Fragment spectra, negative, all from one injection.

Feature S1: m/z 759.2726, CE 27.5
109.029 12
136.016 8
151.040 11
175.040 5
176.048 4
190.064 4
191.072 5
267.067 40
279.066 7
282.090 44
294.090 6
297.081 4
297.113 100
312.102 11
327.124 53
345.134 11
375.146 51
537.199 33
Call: Ion C34H47O19-, likely [M+CH3COO]- of C32H44O17; structure open. Class: Lignan glycosides. (p = 0.96).
Peak assignments: 537.199 = C26H33O12- | 375.146 = C20H23O7- | 345.134 = C19H21O6- | 327.124 = C19H19O5- | 312.102 = C18H16O5-• | 297.113 = C18H17O4- | 282.090 = C17H14O4-• | 279.066 = C17H11O4- | 267.067 = C16H11O4- | 191.072 = C11H11O3- | 175.040 = C10H7O3- | 151.040 = C8H7O3- | 109.029 = C6H5O2-

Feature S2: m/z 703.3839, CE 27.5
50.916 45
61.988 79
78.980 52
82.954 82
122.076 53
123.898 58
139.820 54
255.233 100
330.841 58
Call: Unassigned.

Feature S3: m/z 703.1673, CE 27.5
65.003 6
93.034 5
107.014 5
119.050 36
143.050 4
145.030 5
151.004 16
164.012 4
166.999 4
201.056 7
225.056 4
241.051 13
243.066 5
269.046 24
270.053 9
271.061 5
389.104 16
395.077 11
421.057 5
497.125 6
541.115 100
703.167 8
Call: Ion C36H31O15-, likely [M-H]- of C36H32O15; structure open. Class: Flavonoids. (p = 1.00).
Peak assignments: 703.167 = precursor | 541.115 = C30H21O10- | 497.125 = C29H21O8- | 421.057 = C22H13O9- | 395.077 = C21H15O8- | 389.104 = C23H17O6- | 271.061 = C15H11O5- | 269.046 = C15H9O5- | 243.066 = C14H11O4- | 241.051 = C14H9O4- | 201.056 = C12H9O3- | 145.030 = C9H5O2- | 119.050 = C8H7O- | 93.034 = C6H5O- | 65.003 = C4HO-

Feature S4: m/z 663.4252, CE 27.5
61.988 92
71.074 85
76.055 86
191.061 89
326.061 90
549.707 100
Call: Unknown.

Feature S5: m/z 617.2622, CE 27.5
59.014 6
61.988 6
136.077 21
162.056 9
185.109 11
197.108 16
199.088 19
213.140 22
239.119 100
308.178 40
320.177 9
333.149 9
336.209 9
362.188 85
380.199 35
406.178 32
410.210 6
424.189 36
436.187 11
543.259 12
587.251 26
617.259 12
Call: The ion is C33H37N4O8-. (p = 0.92).
Peak assignments: 617.259 = precursor | 587.251 = C32H35N4O7- (CH2O lost) | 436.187 = C24H26N3O5- | 424.189 = C23H26N3O5- | 406.178 = C23H24N3O4- | 380.199 = C22H26N3O3- | 362.188 = C22H24N3O2- | 336.209 = C21H26N3O- | 333.149 = C22H21O3- | 320.177 = C20H22N3O- | 308.178 = C19H22N3O- | 239.119 = C15H15N2O- | 213.140 = C14H17N2- | 199.088 = C12H11N2O- | 197.108 = C13H13N2- | 185.109 = C12H13N2- | 162.056 = C9H8NO2- | 136.077 = C8H10NO- | 59.014 = C2H3O2-

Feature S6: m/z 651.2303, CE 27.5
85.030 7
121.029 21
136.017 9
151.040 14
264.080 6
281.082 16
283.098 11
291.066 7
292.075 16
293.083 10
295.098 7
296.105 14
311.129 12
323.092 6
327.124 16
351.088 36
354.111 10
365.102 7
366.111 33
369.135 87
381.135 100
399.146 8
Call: The ion is C31H39O15-. (p = 0.93).
Peak assignments: 399.146 = C22H23O7- | 381.135 = C22H21O6- | 369.135 = C21H21O6- | 366.111 = C21H18O6-• | 365.102 = C21H17O6- | 351.088 = C20H15O6- | 327.124 = C19H19O5- | 323.092 = C19H15O5- | 311.129 = C19H19O4- | 296.105 = C18H16O4-• | 295.098 = C18H15O4- | 293.083 = C18H13O4- | 292.075 = C18H12O4-• | 291.066 = C18H11O4- | 283.098 = C17H15O4- | 281.082 = C17H13O4- | 151.040 = C8H7O3- | 121.029 = C7H5O2- | 85.030 = C4H5O2-

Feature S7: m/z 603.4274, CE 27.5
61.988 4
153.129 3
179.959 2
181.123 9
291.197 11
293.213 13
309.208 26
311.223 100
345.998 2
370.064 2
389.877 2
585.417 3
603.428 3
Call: Ion C36H59O7-, likely [M-H]- of C36H60O7; structure open. (p = 0.85).
Peak assignments: 603.428 = precursor | 311.223 = C18H31O4- | 309.208 = C18H29O4- | 293.213 = C18H29O3- | 291.197 = C18H27O3- | 181.123 = C11H17O2-

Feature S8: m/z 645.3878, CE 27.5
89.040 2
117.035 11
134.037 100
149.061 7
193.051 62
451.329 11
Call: Not annotated.

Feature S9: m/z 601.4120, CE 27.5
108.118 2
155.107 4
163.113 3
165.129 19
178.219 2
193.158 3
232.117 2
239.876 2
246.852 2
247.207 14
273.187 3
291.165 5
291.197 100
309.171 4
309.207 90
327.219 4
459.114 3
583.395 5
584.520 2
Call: The ion is C36H57O7-. (p = 0.94).
Peak assignments: 309.207 = C18H29O4- | 291.197 = C18H27O3- | 247.207 = C17H27O- | 165.129 = C11H17O-

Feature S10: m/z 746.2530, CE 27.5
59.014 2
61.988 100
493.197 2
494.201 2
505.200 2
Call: No annotation.

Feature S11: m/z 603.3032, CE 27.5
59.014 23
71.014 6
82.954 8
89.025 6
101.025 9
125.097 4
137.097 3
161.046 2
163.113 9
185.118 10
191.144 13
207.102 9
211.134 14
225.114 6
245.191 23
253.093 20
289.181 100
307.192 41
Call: The ion is C29H47O13-. (p = 0.95).
Peak assignments: 307.192 = C18H27O4- | 289.181 = C18H25O3- | 253.093 = C9H17O8- | 245.191 = C17H25O- | 225.114 = C12H17O4- | 211.134 = C12H19O3- | 207.102 = C12H15O3- | 191.144 = C13H19O- | 185.118 = C10H17O3- | 163.113 = C11H15O- | 125.097 = C8H13O- | 101.025 = C4H5O3- | 89.025 = C3H5O3- | 71.014 = C3H3O2- | 59.014 = C2H3O2-

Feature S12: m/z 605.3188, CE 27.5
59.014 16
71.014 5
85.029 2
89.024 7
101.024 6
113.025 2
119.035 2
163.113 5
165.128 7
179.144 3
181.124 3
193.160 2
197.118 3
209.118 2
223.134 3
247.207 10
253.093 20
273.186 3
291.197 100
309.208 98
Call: The ion is C29H49O13-. (p = 0.91).
Peak assignments: 309.208 = C18H29O4- | 291.197 = C18H27O3- | 253.093 = C9H17O8- | 247.207 = C17H27O- | 165.128 = C11H17O- | 163.113 = C11H15O- | 101.024 = C4H5O3- | 89.024 = C3H5O3- | 71.014 = C3H3O2- | 59.014 = C2H3O2-

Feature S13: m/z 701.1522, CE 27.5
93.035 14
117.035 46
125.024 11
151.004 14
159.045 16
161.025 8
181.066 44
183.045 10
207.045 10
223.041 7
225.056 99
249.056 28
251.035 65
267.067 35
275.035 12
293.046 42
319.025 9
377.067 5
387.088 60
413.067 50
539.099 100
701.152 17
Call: Ion C36H29O15-, likely [M-H]- of C36H30O15; structure open. (p = 0.99).
Peak assignments: 701.152 = precursor | 539.099 = C30H19O10- | 413.067 = C24H13O7- | 387.088 = C23H15O6- | 377.067 = C21H13O7- | 293.046 = C17H9O5- | 267.067 = C16H11O4- | 249.056 = C16H9O3- | 225.056 = C14H9O3- | 183.045 = C12H7O2- | 181.066 = C13H9O- | 161.025 = C9H5O3- | 159.045 = C10H7O2- | 125.024 = C6H5O3- | 117.035 = C8H5O- | 93.035 = C6H5O-

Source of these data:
Species named by the depositors: Cycas revoluta
Mass spectrometer: Q Exactive
Dataset: Reference metabolome of Cycas revoluta, several tissues, redundant spectra removed
